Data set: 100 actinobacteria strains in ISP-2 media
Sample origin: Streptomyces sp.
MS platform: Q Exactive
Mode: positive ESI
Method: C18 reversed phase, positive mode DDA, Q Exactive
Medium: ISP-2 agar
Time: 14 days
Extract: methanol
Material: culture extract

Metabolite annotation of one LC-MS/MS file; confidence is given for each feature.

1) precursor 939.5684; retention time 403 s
#1 125.0600  21
#2 155.0102  373 C3H8O5P+
#3 173.0207  30
#4 198.0519  38
#5 216.0630  52 C5H15NO6P+
#6 313.2735  33
#7 329.2684  1000 C19H37O4+
#8 330.2714  85
#9 409.2348  521
#10 410.2378  59
#11 452.2769  440 C21H43NO7P+
#12 453.2800  60
#13 470.2876  337
#14 471.2909  53
Call: The ion is C42H89N2O16P2+. Class: Glycerophospholipids.

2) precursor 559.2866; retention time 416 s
#1 155.0103  177 C3H8O5P+
#2 299.2580  1000 C18H35O3+
#3 300.2614  120
#4 317.0630  23
#5 379.2243  22
Call: The ion is C24H48O12P+.

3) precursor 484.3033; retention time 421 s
#1 155.0103  883 C3H8O5P+
#2 173.0209  47 C3H10O6P+
#3 198.0524  30
#4 216.0631  38
#5 311.2579  43 C19H35O3+ loss of C3H12NO5P
#6 312.2612  24
#7 343.2842  1000 C20H39O4+ loss of C2H8NO4P
#8 344.2875  136
#9 423.2505  108 C20H40O7P+ loss of C2H7NO
Call: The ion is C22H47NO8P+.

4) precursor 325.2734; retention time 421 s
#1 107.0856  70 C8H11+
#2 109.1012  123 C8H13+
#3 111.0439  40 C6H7O2+
#4 111.0804  40 C7H11O+
#5 111.1168  37 C8H15+
#6 121.1012  178 C9H13+
#7 123.0415  40
#8 123.0803  60
#9 123.1168  50 C9H15+
#10 125.0960  35 C8H13O+
#11 135.1168  118 C10H15+ loss of C10H22O3
#12 149.1325  88 C11H17+ loss of C9H20O3
#13 163.1481  39 C12H19+ loss of C8H18O3
#14 169.0856  38 C9H13O3+ loss of C11H24
#15 177.1638  37 C13H21+ loss of C7H16O3
#16 261.2210  41 C18H29O+ loss of C2H8O2
#17 279.2315  49 C18H31O2+ loss of C2H6O
#18 325.2737  1000 C20H37O3+ precursor
Call: The ion is C20H37O3+.

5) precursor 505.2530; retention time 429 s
#1 101.0596  49 C5H9O2+
#2 109.0648  36
#3 111.0804  35
#4 113.0596  67 C6H9O2+
#5 115.0753  33
#6 121.1010  40 C9H13+
#7 123.0804  77
#8 176.9923  375 C3H7NaO5P+
#9 195.0028  1000 C3H9NaO6P+
#10 269.0398  87
#11 311.2579  406 C19H35O3+ loss of C3H8NaO6P
#12 312.2612  71
#13 351.2508  95 C19H36NaO4+ loss of C3H7O5P
#14 387.1910  34
#15 413.2063  222 C19H35NaO6P+ loss of C3H8O3
#16 431.2162  51 C19H37NaO7P+ loss of C3H6O2
#17 487.2431  142 C22H41NaO8P+ loss of H2O
#18 505.2535  804 C22H43NaO9P+ precursor
Call: Lipid LPG 16:1 (C22H43O9P, [M+Na]+); chains and positions are not fixed.

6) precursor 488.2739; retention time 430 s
#1 120.9661  46
#2 123.0803  32
#3 195.0027  42 C3H9NaO6P+
#4 299.2580  279 C18H35O3+ loss of C4H9NNaO4P
#5 300.2614  22
#6 325.2736  105 C20H37O3+ loss of C2H7NNaO4P
#7 427.2219  237 C20H37NaO6P+ loss of C2H7NO
#8 428.2249  28
#9 445.2324  1000 C20H39NaO7P+ loss of C2H5N
#10 446.2360  117
#11 488.2747  89 C22H44NNaO7P+ precursor
Call: C22H44NNaO7P+; most likely C22H44NO7P as [M+Na]+. No structure assigned.

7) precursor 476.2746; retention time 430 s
#1 120.9661  43
#2 145.9977  20 C2H6NNaO3P+
#3 164.0083  23 C2H8NNaO4P+
#4 195.0028  38 C3H9NaO6P+
#5 313.2736  99 C19H37O3+ loss of C2H7NNaO4P
#6 415.2219  218 C19H37NaO6P+ loss of C2H7NO
#7 416.2253  30
#8 433.2325  1000 C19H39NaO7P+ loss of C2H5N
#9 434.2358  129
#10 476.2747  76 C21H44NNaO7P+ precursor
Call: LPE 16:0, C21H44NO7P, [M+Na]+ (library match).

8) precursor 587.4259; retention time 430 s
#1 123.0804  175
#2 140.0704  304 C7H10NO2+
#3 194.1539  324 C12H20NO+
#4 208.1694  823 C13H22NO+
#5 212.1644  363 C12H22NO2+
#6 226.1801  1000 C13H24NO2+
#7 257.1856  137 C13H25N2O3+
#8 271.2014  476 C14H27N2O3+
#9 285.2180  141 C15H29N2O3+
#10 289.2118  259 C14H29N2O4+
#11 313.2734  310 C19H37O3+
#12 314.2770  202
#13 377.2795  178
#14 395.2904  575 C22H39N2O4+ loss of C9H20O4
#15 409.3057  272 C23H41N2O4+ loss of C8H18O4
#16 413.3005  594 C22H41N2O5+ loss of C9H18O3
#17 427.3168  234 C23H43N2O5+ loss of C8H16O3
#18 431.3113  192 C22H43N2O6+ loss of C9H16O2
Call: C31H59N2O8+; most likely C31H58N2O8 as [M+H]+. No structure assigned.

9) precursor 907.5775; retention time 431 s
#1 155.0103  24
#2 216.0632  26
#3 282.2790  49 C18H36NO+
#4 313.2735  1000 C19H37O3+
#5 314.2769  103
#6 393.2399  114
#7 436.2820  229 C21H43NO6P+
#8 437.2855  30
#9 454.2925  133 C21H45NO7P+
Call: The ion is C42H89N2O14P2+.

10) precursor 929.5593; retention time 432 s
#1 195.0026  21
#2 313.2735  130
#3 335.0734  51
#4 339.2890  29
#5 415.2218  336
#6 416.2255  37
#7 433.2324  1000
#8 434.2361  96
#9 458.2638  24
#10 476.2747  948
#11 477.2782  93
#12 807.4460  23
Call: The ion is C42H88N2NaO14P2+. Class: Glycerophospholipids.

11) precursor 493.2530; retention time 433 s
#1 101.0597  41 C5H9O2+
#2 109.0648  27
#3 111.0803  26
#4 113.0597  47 C6H9O2+
#5 115.0753  22
#6 123.0804  59
#7 176.9924  377 C3H7NaO5P+
#8 195.0029  1000 C3H9NaO6P+
#9 196.0063  24
#10 269.0397  81 C6H15NaO8P+
#11 299.2581  508 C18H35O3+ loss of C3H8NaO6P
#12 300.2614  60
#13 339.2512  53
#14 401.2063  200 C18H35NaO6P+ loss of C3H8O3
#15 402.2093  27
#16 419.2165  60 C18H37NaO7P+ loss of C3H6O2
#17 475.2432  124 C21H41NaO8P+ loss of H2O
#18 493.2536  816 C21H43NaO9P+ precursor
Call: Lipid LPG 15:0 (C21H43O9P, [M+Na]+); chains and positions are not fixed.

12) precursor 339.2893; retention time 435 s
#1 107.0854  52 C8H11+
#2 109.1012  157 C8H13+
#3 111.0804  37 C7H11O+
#4 111.1168  50 C8H15+
#5 121.1012  118 C9H13+
#6 123.0415  48
#7 123.0803  60
#8 123.1167  52 C9H15+
#9 125.0959  46 C8H13O+
#10 135.1168  118 C10H15+
#11 149.1325  95 C11H17+ loss of C10H22O3
#12 153.1276  25 C10H17O+ loss of C11H22O2
#13 163.1480  29 C12H19+ loss of C9H20O3
#14 177.1637  30 C13H21+ loss of C8H18O3
#15 209.0783  89
#16 247.2421  26 C18H31+ loss of C3H8O3
#17 303.2319  23
#18 339.2894  1000 C21H39O3+ precursor
Call: The ion is C21H39O3+.

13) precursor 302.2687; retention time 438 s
#1 101.0597  9
#2 109.0648  7
#3 109.1010  10
#4 111.1167  11
#5 113.0596  10
#6 121.1011  8
#7 123.0804  10
#8 135.1167  9
#9 169.0857  8
#10 205.1951  7
#11 256.2633  8
#12 261.1093  13
#13 266.2475  32 C17H32NO+ loss of 2 H2O
#14 267.2316  23 C17H31O2+ loss of H2O + NH3
#15 284.2584  292 C17H34NO2+ loss of H2O
#16 285.2428  11
#17 285.2620  35
#18 302.2689  1000 C17H36NO3+ precursor
Call: C17H36NO3+; most likely C17H35NO3 as [M+H]+. No structure assigned.
Candidates for C17H35NO3 [M+H]+, with the chance of each: O=C(CCCCCCCCCCCCCCO)NCCO (in silico): 0.13; CCCCCCCCCCCCC(O)CC(=O)NCCO (in silico): 0.04; other: 0.83

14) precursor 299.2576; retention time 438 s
#1 105.0698  34 C8H9+ loss of C10H26O3
#2 107.0854  40 C8H11+ loss of C10H24O3
#3 109.0647  37 C7H9O+ loss of C11H26O2
#4 109.1012  106 C8H13+ loss of C10H22O3
#5 111.0440  41 C6H7O2+ loss of C12H28O
#6 111.0804  42 C7H11O+ loss of C11H24O2
#7 111.1167  49 C8H15+ loss of C10H20O3
#8 113.0596  57 C6H9O2+ loss of C12H26O
#9 121.1011  38 C9H13+ loss of C9H22O3
#10 123.0804  66
#11 123.1169  66 C9H15+ loss of C9H20O3
#12 125.0597  30 C7H9O2+ loss of C11H26O
#13 135.1168  41 C10H15+ loss of C8H20O3
#14 137.1324  45 C10H17+ loss of C8H18O3
#15 149.1323  30 C11H17+ loss of C7H18O3
#16 258.2424  40
#17 280.2347  34
#18 299.2581  1000 C18H35O3+ precursor
Call: The ion is C18H35O3+.

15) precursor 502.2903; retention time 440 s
#1 120.9661  37
#2 145.9978  23 C2H6NNaO3P+
#3 164.0083  22 C2H8NNaO4P+
#4 195.0028  25 C3H9NaO6P+
#5 339.2893  98 C21H39O3+ loss of C2H7NNaO4P
#6 379.2820  21 C21H40NaO4+ loss of C2H6NO3P
#7 441.2375  241 C21H39NaO6P+ loss of C2H7NO
#8 442.2409  33
#9 459.2482  1000 C21H41NaO7P+ loss of C2H5N
#10 460.2515  155
#11 502.2903  90 C23H46NNaO7P+ precursor
Call: Lipid LPE 18:1 (C23H46NO7P, [M+Na]+), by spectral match.

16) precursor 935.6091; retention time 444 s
#1 155.0103  26
#2 216.0632  28
#3 296.2947  47 C19H38NO+
#4 327.2894  1000 C20H39O3+
#5 328.2926  110
#6 407.2556  104
#7 450.2978  203
#8 451.3015  26
#9 468.3086  116
Call: The ion is C44H93N2O14P2+.

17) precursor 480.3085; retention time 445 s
#1 109.1012  26
#2 121.1011  22
#3 155.0103  109 C3H8O5P+
#4 216.0633  22
#5 265.2525  36
#6 308.2947  165 C20H38NO+ loss of C3H9O6P
#7 325.2737  110 C20H37O3+ loss of C3H10NO4P
#8 326.2770  70
#9 339.2893  1000 C21H39O3+ loss of C2H8NO4P
#10 340.2928  159
Call: Lipid: LPE 18:1 (C23H46NO7P, [M+H]+).

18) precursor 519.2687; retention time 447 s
#1 113.0597  23
#2 123.0804  43
#3 176.9922  312 C3H7NaO5P+
#4 195.0028  1000 C3H9NaO6P+
#5 269.0395  45
#6 325.2736  404 C20H37O3+ loss of C3H8NaO6P
#7 326.2768  49
#8 365.2658  62 C20H38NaO4+ loss of C3H7O5P
#9 427.2218  210 C20H37NaO6P+ loss of C3H8O3
#10 428.2246  28
#11 445.2327  43
#12 501.2585  120 C23H43NaO8P+ loss of H2O
#13 502.2616  21
#14 519.2690  730 C23H45NaO9P+ precursor
Call: C23H45NaO9P+; most likely C23H45O9P as [M+Na]+. No structure assigned. Class: Glycerophospholipids.

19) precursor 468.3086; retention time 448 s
#1 155.0103  71 C3H8O5P+
#2 296.2947  116 C19H38NO+ loss of C3H9O6P
#3 327.2893  1000 C20H39O3+ loss of C2H8NO4P
#4 328.2926  135
#5 407.2556  35
Call: [M+H]+ of LPE 17:0, C22H46NO7P (rule-based lipid annotation).

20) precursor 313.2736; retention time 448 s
#1 109.0648  38 C7H9O+
#2 109.1012  193 C8H13+
#3 111.1168  48 C8H15+
#4 121.1009  39 C9H13+ loss of C10H24O3
#5 123.0414  32
#6 123.0805  74
#7 123.1168  107 C9H15+ loss of C10H22O3
#8 137.0960  29 C9H13O+ loss of C10H24O2
#9 137.1324  37 C10H17+ loss of C9H20O3
#10 149.1324  34 C11H17+ loss of C8H20O3
#11 169.0857  61
#12 181.0834  95
#13 183.0629  49
#14 255.1213  35
#15 257.2471  75 C16H33O2+ loss of C3H4O
#16 277.2156  32
#17 279.2321  67 C18H31O2+ loss of CH6O
#18 313.2736  1000 C19H37O3+ precursor
Call: The ion is C19H37O3+.
